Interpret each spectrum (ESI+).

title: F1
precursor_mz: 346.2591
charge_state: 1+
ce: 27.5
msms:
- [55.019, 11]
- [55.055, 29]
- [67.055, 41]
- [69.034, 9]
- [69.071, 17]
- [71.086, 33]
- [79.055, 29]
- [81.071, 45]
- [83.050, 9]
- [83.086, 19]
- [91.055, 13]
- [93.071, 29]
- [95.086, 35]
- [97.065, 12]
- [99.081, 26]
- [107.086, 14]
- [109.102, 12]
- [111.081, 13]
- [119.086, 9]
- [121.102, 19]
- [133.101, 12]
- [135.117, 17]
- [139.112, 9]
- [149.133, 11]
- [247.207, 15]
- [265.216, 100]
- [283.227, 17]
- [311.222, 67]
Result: Likely formula C18H32O5 ([M+NH4]+, ion C18H36NO5+). (p = 0.96).
Peaks: 55.019 C3H3O+; 55.055 C4H7+; 67.055 C5H7+; 69.034 C4H5O+; 69.071 C5H9+; 71.086 C5H11+; 79.055 C6H7+; 81.071 C6H9+; 83.050 C5H7O+; 83.086 C6H11+; 91.055 C7H7+; 93.071 C7H9+; 95.086 C7H11+; 97.065 C6H9O+; 99.081 C6H11O+; 107.086 C8H11+; 109.102 C8H13+; 111.081 C7H11O+; 119.086 C9H11+; 121.102 C9H13+; 133.101 C10H13+; 135.117 C10H15+; 139.112 C9H15O+; 149.133 C11H17+ (loss of C7H19NO5); 247.207 C17H27O+ (loss of CH9NO4); 265.216 C17H29O2+ (loss of CH7NO3); 283.227 C17H31O3+ (loss of CH5NO2); 311.222 C18H31O4+ (loss of H2O + NH3)

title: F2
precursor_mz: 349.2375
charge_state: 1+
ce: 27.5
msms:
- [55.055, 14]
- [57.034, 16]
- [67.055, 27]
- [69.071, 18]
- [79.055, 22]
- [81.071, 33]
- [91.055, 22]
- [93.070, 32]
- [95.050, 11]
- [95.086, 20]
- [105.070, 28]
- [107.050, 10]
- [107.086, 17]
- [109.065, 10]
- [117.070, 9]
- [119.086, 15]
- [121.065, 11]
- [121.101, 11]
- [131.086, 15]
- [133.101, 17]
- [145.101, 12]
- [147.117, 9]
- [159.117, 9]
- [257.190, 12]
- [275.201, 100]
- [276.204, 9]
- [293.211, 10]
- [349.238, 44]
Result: Ion formula C21H33O4+; adduct and structure open. (p = 1.00).
Peaks: 55.055 C4H7+; 57.034 C3H5O+; 67.055 C5H7+; 69.071 C5H9+; 79.055 C6H7+; 81.071 C6H9+; 91.055 C7H7+; 93.070 C7H9+; 95.050 C6H7O+; 95.086 C7H11+; 105.070 C8H9+; 107.050 C7H7O+; 107.086 C8H11+; 109.065 C7H9O+; 117.070 C9H9+; 119.086 C9H11+; 121.065 C8H9O+; 121.101 C9H13+; 131.086 C10H11+; 133.101 C10H13+; 145.101 C11H13+; 147.117 C11H15+; 159.117 C12H15+ (loss of C9H18O4); 257.190 C18H25O+ (loss of C3H8O3); 275.201 C18H27O2+ (loss of C3H6O2); 293.211 C18H29O3+ (loss of C3H4O); 349.238 C21H33O4+ precursor
Chance of each structure for C21H34O5 [M+H-H2O]+: CCC=CCC1C(=O)C=CC1CCCCCCCC(=O)OCC(O)CO 38%; none of these 62%

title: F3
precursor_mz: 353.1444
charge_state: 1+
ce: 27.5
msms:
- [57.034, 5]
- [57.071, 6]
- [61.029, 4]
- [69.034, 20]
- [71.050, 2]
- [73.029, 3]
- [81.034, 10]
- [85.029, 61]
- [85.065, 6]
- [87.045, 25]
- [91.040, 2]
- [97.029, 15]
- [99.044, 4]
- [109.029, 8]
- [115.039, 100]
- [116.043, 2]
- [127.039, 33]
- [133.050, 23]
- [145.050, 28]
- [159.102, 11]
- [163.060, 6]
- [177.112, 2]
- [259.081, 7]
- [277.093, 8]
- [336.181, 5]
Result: Likely formula C14H24O10 ([M+H]+, ion C14H25O10+). (p = 0.98).
Peaks: 57.034 C3H5O+; 57.071 C4H9+; 69.034 C4H5O+; 81.034 C5H5O+; 85.029 C4H5O2+; 85.065 C5H9O+; 87.045 C4H7O2+; 97.029 C5H5O2+; 99.044 C5H7O2+; 109.029 C6H5O2+; 115.039 C5H7O3+; 127.039 C6H7O3+; 133.050 C5H9O4+; 145.050 C6H9O4+; 159.102 C8H15O3+ (loss of C6H10O7); 163.060 C6H11O5+ (loss of C8H14O5); 259.081 C11H15O7+ (loss of C3H10O3); 277.093 C11H17O8+ (loss of C3H8O2)

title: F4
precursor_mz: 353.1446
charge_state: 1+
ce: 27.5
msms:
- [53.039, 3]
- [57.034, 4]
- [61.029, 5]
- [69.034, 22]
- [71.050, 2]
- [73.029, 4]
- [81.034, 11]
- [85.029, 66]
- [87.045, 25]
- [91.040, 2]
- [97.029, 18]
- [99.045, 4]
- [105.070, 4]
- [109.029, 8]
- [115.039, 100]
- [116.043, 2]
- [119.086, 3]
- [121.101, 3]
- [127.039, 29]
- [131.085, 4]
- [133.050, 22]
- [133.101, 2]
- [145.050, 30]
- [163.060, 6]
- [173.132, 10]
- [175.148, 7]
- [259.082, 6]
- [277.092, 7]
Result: Likely formula C14H24O10 ([M+H]+, ion C14H25O10+). (p = 0.99).
Peaks: 57.034 C3H5O+; 61.029 C2H5O2+; 69.034 C4H5O+; 81.034 C5H5O+; 85.029 C4H5O2+; 87.045 C4H7O2+; 97.029 C5H5O2+; 99.045 C5H7O2+; 109.029 C6H5O2+; 115.039 C5H7O3+; 127.039 C6H7O3+; 131.085 C10H11+; 133.050 C5H9O4+; 145.050 C6H9O4+; 163.060 C6H11O5+ (loss of C8H14O5); 173.132 C13H17+ (loss of CH8O10); 259.082 C11H15O7+ (loss of C3H10O3); 277.092 C11H17O8+ (loss of C3H8O2)

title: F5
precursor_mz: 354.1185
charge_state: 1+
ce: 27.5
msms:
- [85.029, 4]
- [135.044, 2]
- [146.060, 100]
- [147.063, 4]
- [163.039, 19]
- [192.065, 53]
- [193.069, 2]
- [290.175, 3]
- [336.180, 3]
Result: Ion formula C16H20NO8+; adduct and structure open. (p = 1.00).
Peaks: 146.060 C9H8NO+; 163.039 C9H7O3+ (loss of C7H13NO5); 192.065 C10H10NO3+ (loss of C6H10O5)

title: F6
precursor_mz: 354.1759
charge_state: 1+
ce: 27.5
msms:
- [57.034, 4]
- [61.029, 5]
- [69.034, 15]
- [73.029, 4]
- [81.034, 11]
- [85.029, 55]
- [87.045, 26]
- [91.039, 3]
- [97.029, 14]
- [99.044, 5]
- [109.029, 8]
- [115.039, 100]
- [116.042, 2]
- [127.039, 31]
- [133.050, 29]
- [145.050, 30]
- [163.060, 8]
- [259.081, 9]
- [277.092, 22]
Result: Likely formula C14H24O9 ([M+NH4]+, ion C14H28NO9+). (p = 0.99).
Peaks: 57.034 C3H5O+; 61.029 C2H5O2+; 69.034 C4H5O+; 73.029 C3H5O2+; 81.034 C5H5O+; 85.029 C4H5O2+; 87.045 C4H7O2+; 97.029 C5H5O2+; 99.044 C5H7O2+; 109.029 C6H5O2+; 115.039 C5H7O3+; 127.039 C6H7O3+; 133.050 C5H9O4+; 145.050 C6H9O4+; 163.060 C6H11O5+ (loss of C8H17NO4); 259.081 C11H15O7+ (loss of C3H13NO2); 277.092 C11H17O8+ (loss of C3H11NO)

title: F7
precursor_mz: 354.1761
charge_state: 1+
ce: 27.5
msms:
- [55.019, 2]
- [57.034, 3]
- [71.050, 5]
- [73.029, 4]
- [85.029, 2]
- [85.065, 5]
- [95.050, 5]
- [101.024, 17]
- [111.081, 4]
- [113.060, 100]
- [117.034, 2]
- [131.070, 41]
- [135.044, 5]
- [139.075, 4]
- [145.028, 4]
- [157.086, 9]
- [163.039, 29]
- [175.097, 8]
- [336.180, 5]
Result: Likely formula C14H24O9 ([M+NH4]+, ion C14H28NO9+). (p = 0.94).
Peaks: 71.050 C4H7O+; 85.065 C5H9O+; 95.050 C6H7O+; 101.024 C4H5O3+; 113.060 C6H9O2+; 131.070 C6H11O3+; 135.044 C8H7O2+; 139.075 C8H11O2+; 145.028 C9H5O2+; 157.086 C8H13O3+ (loss of C6H15NO6); 163.039 C9H7O3+ (loss of C5H21NO6); 175.097 C8H15O4+ (loss of C6H13NO5)

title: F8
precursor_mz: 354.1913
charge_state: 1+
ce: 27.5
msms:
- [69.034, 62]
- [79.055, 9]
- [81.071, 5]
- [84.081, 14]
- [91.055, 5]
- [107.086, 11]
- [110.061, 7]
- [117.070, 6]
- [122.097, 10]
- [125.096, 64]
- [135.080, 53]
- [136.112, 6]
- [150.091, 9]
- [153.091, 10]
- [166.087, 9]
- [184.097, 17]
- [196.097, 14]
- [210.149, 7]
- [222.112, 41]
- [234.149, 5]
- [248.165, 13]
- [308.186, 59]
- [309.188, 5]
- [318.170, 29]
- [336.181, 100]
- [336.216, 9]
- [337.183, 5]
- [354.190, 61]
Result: Likely formula C18H27NO6 ([M+H]+, ion C18H28NO6+). (p = 0.96).
Peaks: 69.034 C4H5O+; 79.055 C6H7+; 81.071 C6H9+; 84.081 C5H10N+; 91.055 C7H7+; 107.086 C8H11+; 110.061 C6H8NO+; 117.070 C9H9+; 122.097 C8H12N+; 125.096 C8H13O+; 135.080 C9H11O+; 136.112 C9H14N+; 150.091 C9H12NO+; 153.091 C9H13O2+; 166.087 C9H12NO2+ (loss of C9H16O4); 184.097 C9H14NO3+ (loss of C9H14O3); 196.097 C10H14NO3+ (loss of C8H14O3); 210.149 C12H20NO2+ (loss of C6H8O4); 222.112 C12H16NO3+ (loss of C6H12O3); 234.149 C14H20NO2+ (loss of C4H8O4); 248.165 C15H22NO2+ (loss of C3H6O4); 308.186 C17H26NO4+ (loss of CH2O2); 318.170 C18H24NO4+ (loss of 2 H2O); 336.181 C18H26NO5+ (loss of H2O); 354.190 C18H28NO6+ precursor
Chance of each structure for C18H27NO6 [M+H]+: CC(CC(=O)CCCCN1C(=O)CCC1C1CC(C)C(=O)O1)C(=O)O 38%; none of these 62%

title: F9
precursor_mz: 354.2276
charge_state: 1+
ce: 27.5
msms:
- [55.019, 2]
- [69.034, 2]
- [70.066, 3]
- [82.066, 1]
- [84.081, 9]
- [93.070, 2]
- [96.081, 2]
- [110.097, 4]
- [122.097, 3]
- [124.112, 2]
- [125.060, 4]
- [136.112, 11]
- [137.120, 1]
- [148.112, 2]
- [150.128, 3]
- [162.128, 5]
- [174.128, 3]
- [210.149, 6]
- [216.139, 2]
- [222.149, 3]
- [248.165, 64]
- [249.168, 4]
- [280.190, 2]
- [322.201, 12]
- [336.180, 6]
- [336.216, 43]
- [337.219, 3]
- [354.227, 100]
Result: Ion formula C19H32NO5+; adduct and structure open. (p = 1.00).
Peaks: 70.066 C4H8N+; 84.081 C5H10N+; 110.097 C7H12N+; 122.097 C8H12N+; 125.060 C7H9O2+; 136.112 C9H14N+; 150.128 C10H16N+; 162.128 C11H16N+ (loss of C8H16O5); 174.128 C12H16N+ (loss of C7H16O5); 210.149 C12H20NO2+ (loss of C7H12O3); 222.149 C13H20NO2+ (loss of C6H12O3); 248.165 C15H22NO2+ (loss of C4H10O3); 322.201 C18H28NO4+ (loss of CH4O); 336.216 C19H30NO4+ (loss of H2O); 354.227 C19H32NO5+ precursor

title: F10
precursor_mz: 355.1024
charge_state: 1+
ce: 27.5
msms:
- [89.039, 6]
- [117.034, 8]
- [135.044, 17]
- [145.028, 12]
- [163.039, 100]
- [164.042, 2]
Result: C16H18O9, seen as [M+H]+. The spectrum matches Chlorogenic Acid, C(=CC(=O)OC1CC(O)(C(=O)O)CC(O)C1O)c1ccc(O)c(O)c1 (MSI level 2). Could also be Cryptochlorogenic acid (O=C(C=Cc1ccc(O)c(O)c1)OC1C(O)CC(O)(C(=O)O)CC1O).
Peaks: 89.039 C7H5+; 117.034 C8H5O+; 135.044 C8H7O2+; 145.028 C9H5O2+; 163.039 C9H7O3+ (loss of C7H12O6)

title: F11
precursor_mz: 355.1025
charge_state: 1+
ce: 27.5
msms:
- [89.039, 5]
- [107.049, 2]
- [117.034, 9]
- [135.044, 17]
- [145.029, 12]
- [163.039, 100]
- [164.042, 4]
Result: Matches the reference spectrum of Chlorogenic Acid. Formula C16H18O9, ion [M+H]+, structure O=C(C=Cc1ccc(O)c(O)c1)OC1CC(O)(C(=O)O)CC(O)C1O. The isomer Cryptochlorogenic acid (O=C(C=Cc1ccc(O)c(O)c1)OC1C(O)CC(O)(C(=O)O)CC1O) fits about as well.
Peaks: 89.039 C7H5+; 107.049 C7H7O+; 117.034 C8H5O+; 135.044 C8H7O2+; 145.029 C9H5O2+; 163.039 C9H7O3+ (loss of C7H12O6)

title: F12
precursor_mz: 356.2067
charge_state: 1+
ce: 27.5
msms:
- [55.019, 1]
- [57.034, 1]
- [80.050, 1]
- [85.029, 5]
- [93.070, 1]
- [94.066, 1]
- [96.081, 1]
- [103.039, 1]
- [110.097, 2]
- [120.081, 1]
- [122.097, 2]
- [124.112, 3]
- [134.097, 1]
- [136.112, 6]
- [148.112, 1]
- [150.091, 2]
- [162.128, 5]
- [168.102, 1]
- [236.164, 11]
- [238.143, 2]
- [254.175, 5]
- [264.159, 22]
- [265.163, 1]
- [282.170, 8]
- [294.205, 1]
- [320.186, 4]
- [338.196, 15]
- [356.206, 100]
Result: Ion formula C18H30NO6+; adduct and structure open. (p = 1.00).
Peaks: 55.019 C3H3O+; 57.034 C3H5O+; 80.050 C5H6N+; 85.029 C4H5O2+; 93.070 C7H9+; 94.066 C6H8N+; 96.081 C6H10N+; 103.039 C4H7O3+; 110.097 C7H12N+; 122.097 C8H12N+; 124.112 C8H14N+; 134.097 C9H12N+; 136.112 C9H14N+; 148.112 C10H14N+; 150.091 C9H12NO+; 162.128 C11H16N+ (loss of C7H14O6); 168.102 C9H14NO2+ (loss of C9H16O4); 236.164 C14H22NO2+ (loss of C4H8O4); 238.143 C13H20NO3+ (loss of C5H10O3); 254.175 C14H24NO3+ (loss of C4H6O3); 264.159 C15H22NO3+ (loss of C3H8O3); 282.170 C15H24NO4+ (loss of C3H6O2); 320.186 C18H26NO4+ (loss of 2 H2O); 338.196 C18H28NO5+ (loss of H2O); 356.206 C18H30NO6+ precursor

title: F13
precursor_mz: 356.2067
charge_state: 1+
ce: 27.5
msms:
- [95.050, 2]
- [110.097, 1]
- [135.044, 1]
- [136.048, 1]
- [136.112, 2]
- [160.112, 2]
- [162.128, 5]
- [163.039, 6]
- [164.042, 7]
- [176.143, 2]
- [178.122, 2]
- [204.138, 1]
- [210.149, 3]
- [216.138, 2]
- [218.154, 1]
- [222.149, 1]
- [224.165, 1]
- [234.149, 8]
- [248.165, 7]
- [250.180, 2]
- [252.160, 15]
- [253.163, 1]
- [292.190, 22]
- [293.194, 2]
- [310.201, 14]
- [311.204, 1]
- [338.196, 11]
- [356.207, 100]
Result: Ion formula C18H30NO6+; adduct and structure open. (p = 1.00).
Peaks: 95.050 C6H7O+; 110.097 C7H12N+; 135.044 C8H7O2+; 136.112 C9H14N+; 160.112 C11H14N+ (loss of C7H16O6); 162.128 C11H16N+ (loss of C7H14O6); 163.039 C9H7O3+ (loss of C9H23NO3); 176.143 C12H18N+ (loss of C6H12O6); 178.122 C11H16NO+ (loss of C7H14O5); 204.138 C13H18NO+ (loss of C5H12O5); 210.149 C12H20NO2+ (loss of C6H10O4); 218.154 C14H20NO+ (loss of C4H10O5); 222.149 C13H20NO2+ (loss of C5H10O4); 224.165 C13H22NO2+ (loss of C5H8O4); 234.149 C14H20NO2+ (loss of C4H10O4); 248.165 C15H22NO2+ (loss of C3H8O4); 250.180 C15H24NO2+ (loss of C3H6O4); 252.160 C14H22NO3+ (loss of C4H8O3); 292.190 C17H26NO3+ (loss of CH2O2 + H2O); 310.201 C17H28NO4+ (loss of CH2O2); 338.196 C18H28NO5+ (loss of H2O); 356.207 C18H30NO6+ precursor

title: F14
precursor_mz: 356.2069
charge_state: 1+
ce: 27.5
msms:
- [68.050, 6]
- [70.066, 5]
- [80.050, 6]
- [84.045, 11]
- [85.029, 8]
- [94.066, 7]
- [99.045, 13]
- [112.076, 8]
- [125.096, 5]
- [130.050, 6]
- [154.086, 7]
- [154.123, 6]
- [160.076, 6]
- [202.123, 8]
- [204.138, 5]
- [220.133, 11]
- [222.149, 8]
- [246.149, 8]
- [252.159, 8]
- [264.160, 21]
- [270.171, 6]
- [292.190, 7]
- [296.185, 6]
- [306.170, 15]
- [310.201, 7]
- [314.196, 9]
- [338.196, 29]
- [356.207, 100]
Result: Ion formula C18H30NO6+; adduct and structure open. (p = 0.99).
Peaks: 68.050 C4H6N+; 70.066 C4H8N+; 80.050 C5H6N+; 84.045 C4H6NO+; 85.029 C4H5O2+; 94.066 C6H8N+; 99.045 C5H7O2+; 112.076 C6H10NO+; 125.096 C8H13O+; 130.050 C5H8NO3+; 154.086 C8H12NO2+; 154.123 C9H16NO+; 160.076 C10H10NO+ (loss of C8H20O5); 204.138 C13H18NO+ (loss of C5H12O5); 220.133 C13H18NO2+ (loss of C5H12O4); 222.149 C13H20NO2+ (loss of C5H10O4); 246.149 C15H20NO2+ (loss of C3H10O4); 252.159 C14H22NO3+ (loss of C4H8O3); 264.160 C15H22NO3+ (loss of C3H8O3); 270.171 C14H24NO4+ (loss of C4H6O2); 292.190 C17H26NO3+ (loss of CH2O2 + H2O); 296.185 C16H26NO4+ (loss of C2H4O2); 306.170 C17H24NO4+ (loss of CH6O2); 310.201 C17H28NO4+ (loss of CH2O2); 314.196 C16H28NO5+ (loss of C2H2O); 338.196 C18H28NO5+ (loss of H2O); 356.207 C18H30NO6+ precursor

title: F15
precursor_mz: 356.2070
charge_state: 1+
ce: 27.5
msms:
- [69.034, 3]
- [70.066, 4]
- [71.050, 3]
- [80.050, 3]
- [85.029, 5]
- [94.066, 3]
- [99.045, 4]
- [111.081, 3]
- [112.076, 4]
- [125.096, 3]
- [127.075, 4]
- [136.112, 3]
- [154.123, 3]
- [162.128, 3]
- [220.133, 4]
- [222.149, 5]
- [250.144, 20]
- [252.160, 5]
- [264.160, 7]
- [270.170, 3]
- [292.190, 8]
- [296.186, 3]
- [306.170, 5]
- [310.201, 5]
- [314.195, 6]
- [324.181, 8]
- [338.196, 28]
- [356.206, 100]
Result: Ion formula C18H30NO6+; adduct and structure open. (p = 0.99).
Peaks: 69.034 C4H5O+; 70.066 C4H8N+; 71.050 C4H7O+; 80.050 C5H6N+; 85.029 C4H5O2+; 94.066 C6H8N+; 99.045 C5H7O2+; 111.081 C7H11O+; 112.076 C6H10NO+; 125.096 C8H13O+; 127.075 C7H11O2+; 136.112 C9H14N+; 154.123 C9H16NO+; 162.128 C11H16N+ (loss of C7H14O6); 220.133 C13H18NO2+ (loss of C5H12O4); 222.149 C13H20NO2+ (loss of C5H10O4); 250.144 C14H20NO3+ (loss of C4H10O3); 252.160 C14H22NO3+ (loss of C4H8O3); 264.160 C15H22NO3+ (loss of C3H8O3); 270.170 C14H24NO4+ (loss of C4H6O2); 292.190 C17H26NO3+ (loss of CH2O2 + H2O); 296.186 C16H26NO4+ (loss of C2H4O2); 306.170 C17H24NO4+ (loss of CH6O2); 310.201 C17H28NO4+ (loss of CH2O2); 314.195 C16H28NO5+ (loss of C2H2O); 324.181 C17H26NO5+ (loss of CH4O); 338.196 C18H28NO5+ (loss of H2O); 356.206 C18H30NO6+ precursor

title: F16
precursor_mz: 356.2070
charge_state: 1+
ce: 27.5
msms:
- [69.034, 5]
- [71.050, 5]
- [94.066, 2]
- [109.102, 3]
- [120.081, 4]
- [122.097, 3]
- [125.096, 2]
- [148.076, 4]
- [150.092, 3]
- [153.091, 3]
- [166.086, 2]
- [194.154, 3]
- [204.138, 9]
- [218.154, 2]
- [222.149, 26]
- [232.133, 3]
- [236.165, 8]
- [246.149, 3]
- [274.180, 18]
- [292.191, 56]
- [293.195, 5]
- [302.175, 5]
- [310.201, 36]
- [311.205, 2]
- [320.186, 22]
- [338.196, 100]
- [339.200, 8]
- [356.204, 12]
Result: Ion formula C18H30NO6+; adduct and structure open. (p = 0.99).
Peaks: 69.034 C4H5O+; 71.050 C4H7O+; 148.076 C9H10NO+; 204.138 C13H18NO+ (loss of C5H12O5); 222.149 C13H20NO2+ (loss of C5H10O4); 236.165 C14H22NO2+ (loss of C4H8O4); 274.180 C17H24NO2+ (loss of CH6O4); 292.191 C17H26NO3+ (loss of CH2O2 + H2O); 302.175 C18H24NO3+ (loss of 3 H2O); 310.201 C17H28NO4+ (loss of CH2O2); 320.186 C18H26NO4+ (loss of 2 H2O); 338.196 C18H28NO5+ (loss of H2O); 356.204 C18H30NO6+ precursor

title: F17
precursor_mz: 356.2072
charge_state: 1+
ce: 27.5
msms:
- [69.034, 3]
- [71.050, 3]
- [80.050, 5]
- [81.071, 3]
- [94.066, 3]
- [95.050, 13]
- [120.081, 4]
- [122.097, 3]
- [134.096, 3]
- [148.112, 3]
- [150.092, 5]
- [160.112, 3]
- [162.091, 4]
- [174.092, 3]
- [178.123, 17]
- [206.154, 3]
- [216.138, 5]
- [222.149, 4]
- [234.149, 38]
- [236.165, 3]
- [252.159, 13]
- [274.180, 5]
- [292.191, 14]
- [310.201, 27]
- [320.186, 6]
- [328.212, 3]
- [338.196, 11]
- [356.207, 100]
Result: Ion formula C18H30NO6+; adduct and structure open. (p = 0.98).
Peaks: 69.034 C4H5O+; 71.050 C4H7O+; 80.050 C5H6N+; 81.071 C6H9+; 94.066 C6H8N+; 95.050 C6H7O+; 120.081 C8H10N+; 122.097 C8H12N+; 134.096 C9H12N+; 148.112 C10H14N+; 150.092 C9H12NO+; 160.112 C11H14N+ (loss of C7H16O6); 162.091 C10H12NO+ (loss of C8H18O5); 174.092 C11H12NO+ (loss of C7H18O5); 178.123 C11H16NO+ (loss of C7H14O5); 206.154 C13H20NO+ (loss of C5H10O5); 222.149 C13H20NO2+ (loss of C5H10O4); 234.149 C14H20NO2+ (loss of C4H10O4); 236.165 C14H22NO2+ (loss of C4H8O4); 252.159 C14H22NO3+ (loss of C4H8O3); 274.180 C17H24NO2+ (loss of CH6O4); 292.191 C17H26NO3+ (loss of CH2O2 + H2O); 310.201 C17H28NO4+ (loss of CH2O2); 320.186 C18H26NO4+ (loss of 2 H2O); 328.212 C17H30NO5+ (loss of CO); 338.196 C18H28NO5+ (loss of H2O); 356.207 C18H30NO6+ precursor

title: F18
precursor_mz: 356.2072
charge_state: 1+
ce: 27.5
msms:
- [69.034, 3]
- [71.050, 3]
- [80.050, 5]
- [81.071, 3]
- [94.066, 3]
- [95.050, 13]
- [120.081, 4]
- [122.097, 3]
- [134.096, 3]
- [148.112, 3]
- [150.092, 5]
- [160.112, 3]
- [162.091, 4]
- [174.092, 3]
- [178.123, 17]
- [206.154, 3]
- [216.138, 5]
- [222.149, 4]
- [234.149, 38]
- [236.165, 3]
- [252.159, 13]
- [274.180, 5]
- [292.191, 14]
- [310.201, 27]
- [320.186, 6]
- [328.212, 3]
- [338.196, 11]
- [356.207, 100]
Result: Ion formula C18H30NO6+; adduct and structure open. (p = 0.98).
Peaks: 69.034 C4H5O+; 71.050 C4H7O+; 80.050 C5H6N+; 81.071 C6H9+; 94.066 C6H8N+; 95.050 C6H7O+; 120.081 C8H10N+; 122.097 C8H12N+; 134.096 C9H12N+; 148.112 C10H14N+; 150.092 C9H12NO+; 160.112 C11H14N+ (loss of C7H16O6); 162.091 C10H12NO+ (loss of C8H18O5); 174.092 C11H12NO+ (loss of C7H18O5); 178.123 C11H16NO+ (loss of C7H14O5); 206.154 C13H20NO+ (loss of C5H10O5); 222.149 C13H20NO2+ (loss of C5H10O4); 234.149 C14H20NO2+ (loss of C4H10O4); 236.165 C14H22NO2+ (loss of C4H8O4); 252.159 C14H22NO3+ (loss of C4H8O3); 274.180 C17H24NO2+ (loss of CH6O4); 292.191 C17H26NO3+ (loss of CH2O2 + H2O); 310.201 C17H28NO4+ (loss of CH2O2); 320.186 C18H26NO4+ (loss of 2 H2O); 328.212 C17H30NO5+ (loss of CO); 338.196 C18H28NO5+ (loss of H2O); 356.207 C18H30NO6+ precursor

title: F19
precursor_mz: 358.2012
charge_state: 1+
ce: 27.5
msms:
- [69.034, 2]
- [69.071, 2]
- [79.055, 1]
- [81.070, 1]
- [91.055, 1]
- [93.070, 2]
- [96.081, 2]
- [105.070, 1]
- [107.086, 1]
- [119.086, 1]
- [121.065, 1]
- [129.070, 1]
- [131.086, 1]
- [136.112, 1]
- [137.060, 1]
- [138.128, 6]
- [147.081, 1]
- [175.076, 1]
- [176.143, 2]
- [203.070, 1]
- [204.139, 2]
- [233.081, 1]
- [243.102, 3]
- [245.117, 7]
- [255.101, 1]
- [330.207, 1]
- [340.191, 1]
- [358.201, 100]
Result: Ion formula C21H28NO4+; adduct and structure open. (p = 0.99).
Peaks: 69.034 C4H5O+; 69.071 C5H9+; 79.055 C6H7+; 81.070 C6H9+; 91.055 C7H7+; 93.070 C7H9+; 96.081 C6H10N+; 105.070 C8H9+; 107.086 C8H11+; 119.086 C9H11+; 121.065 C8H9O+; 129.070 C10H9+; 131.086 C10H11+; 136.112 C9H14N+; 137.060 C8H9O2+; 138.128 C9H16N+; 147.081 C10H11O+; 175.076 C11H11O2+ (loss of C10H17NO2); 176.143 C12H18N+ (loss of C9H10O4); 203.070 C12H11O3+ (loss of C9H17NO); 204.139 C13H18NO+ (loss of C8H10O3); 233.081 C13H13O4+ (loss of C8H15N); 243.102 C15H15O3+ (loss of C6H13NO); 245.117 C15H17O3+ (loss of C6H11NO); 255.101 C16H15O3+ (loss of C5H13NO); 330.207 C20H28NO3+ (loss of CO); 340.191 C21H26NO3+ (loss of H2O); 358.201 C21H28NO4+ precursor

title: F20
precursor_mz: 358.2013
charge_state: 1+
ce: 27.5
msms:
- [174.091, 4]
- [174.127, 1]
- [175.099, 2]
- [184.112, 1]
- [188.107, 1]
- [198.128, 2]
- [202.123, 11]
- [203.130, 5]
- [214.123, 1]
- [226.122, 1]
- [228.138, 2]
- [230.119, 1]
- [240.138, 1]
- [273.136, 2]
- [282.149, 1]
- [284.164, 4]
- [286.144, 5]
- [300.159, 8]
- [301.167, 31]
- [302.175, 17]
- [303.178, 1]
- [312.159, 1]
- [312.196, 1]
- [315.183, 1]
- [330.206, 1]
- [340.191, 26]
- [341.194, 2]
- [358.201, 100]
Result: Ion formula C21H28NO4+; adduct and structure open. (p = 1.00).
Peaks: 174.091 C11H12NO+ (loss of C10H16O3); 198.128 C14H16N+ (loss of C7H12O4); 202.123 C13H16NO+ (loss of C8H12O3); 203.130 C13H17NO+•; 214.123 C14H16NO+ (loss of C7H12O3); 226.122 C15H16NO+ (loss of C6H12O3); 228.138 C15H18NO+ (loss of C6H10O3); 230.119 C14H16NO2+ (loss of C7H12O2); 240.138 C16H18NO+ (loss of C5H10O3); 284.164 C18H22NO2+ (loss of C3H6O2); 286.144 C17H20NO3+ (loss of C4H8O); 300.159 C18H22NO3+ (loss of C3H6O); 301.167 C18H23NO3+•; 302.175 C18H24NO3+ (loss of C3H4O); 340.191 C21H26NO3+ (loss of H2O); 358.201 C21H28NO4+ precursor

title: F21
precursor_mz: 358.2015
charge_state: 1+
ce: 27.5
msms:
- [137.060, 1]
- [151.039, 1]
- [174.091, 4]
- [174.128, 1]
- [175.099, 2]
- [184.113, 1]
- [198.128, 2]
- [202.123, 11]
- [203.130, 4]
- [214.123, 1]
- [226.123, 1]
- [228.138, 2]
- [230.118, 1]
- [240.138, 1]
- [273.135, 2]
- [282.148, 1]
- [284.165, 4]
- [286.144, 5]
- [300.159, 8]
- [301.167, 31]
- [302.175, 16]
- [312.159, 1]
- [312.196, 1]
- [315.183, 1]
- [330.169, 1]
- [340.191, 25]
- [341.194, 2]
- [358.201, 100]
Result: Ion formula C21H28NO4+; adduct and structure open. (p = 1.00).
Peaks: 137.060 C8H9O2+; 174.091 C11H12NO+ (loss of C10H16O3); 198.128 C14H16N+ (loss of C7H12O4); 202.123 C13H16NO+ (loss of C8H12O3); 203.130 C13H17NO+•; 228.138 C15H18NO+ (loss of C6H10O3); 284.165 C18H22NO2+ (loss of C3H6O2); 286.144 C17H20NO3+ (loss of C4H8O); 300.159 C18H22NO3+ (loss of C3H6O); 301.167 C18H23NO3+•; 302.175 C18H24NO3+ (loss of C3H4O); 312.159 C19H22NO3+ (loss of C2H6O); 340.191 C21H26NO3+ (loss of H2O); 358.201 C21H28NO4+ precursor

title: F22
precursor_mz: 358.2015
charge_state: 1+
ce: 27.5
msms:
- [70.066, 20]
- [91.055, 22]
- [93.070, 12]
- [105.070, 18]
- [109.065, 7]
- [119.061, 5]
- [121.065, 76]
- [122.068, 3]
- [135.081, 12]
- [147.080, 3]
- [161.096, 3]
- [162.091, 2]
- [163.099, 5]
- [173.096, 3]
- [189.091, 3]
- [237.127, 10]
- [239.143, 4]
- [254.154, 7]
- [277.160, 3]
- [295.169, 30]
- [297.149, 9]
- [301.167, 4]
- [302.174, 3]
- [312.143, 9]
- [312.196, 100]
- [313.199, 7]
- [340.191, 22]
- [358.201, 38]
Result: Ion formula C21H28NO4+; adduct and structure open. (p = 0.98).
Peaks: 70.066 C4H8N+; 91.055 C7H7+; 93.070 C7H9+; 105.070 C8H9+; 109.065 C7H9O+; 121.065 C8H9O+; 135.081 C9H11O+; 237.127 C17H17O+ (loss of C4H11NO3); 254.154 C17H20NO+ (loss of C4H8O3); 295.169 C20H23O2+ (loss of CH5NO2); 297.149 C19H21O3+ (loss of C2H7NO); 312.196 C20H26NO2+ (loss of CH2O2); 340.191 C21H26NO3+ (loss of H2O); 358.201 C21H28NO4+ precursor

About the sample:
Source given for the study: Stemona japonica
Mass spectrometer: Q Exactive
Project: Reference metabolome of Stemona japonica, several tissues, redundant spectra removed
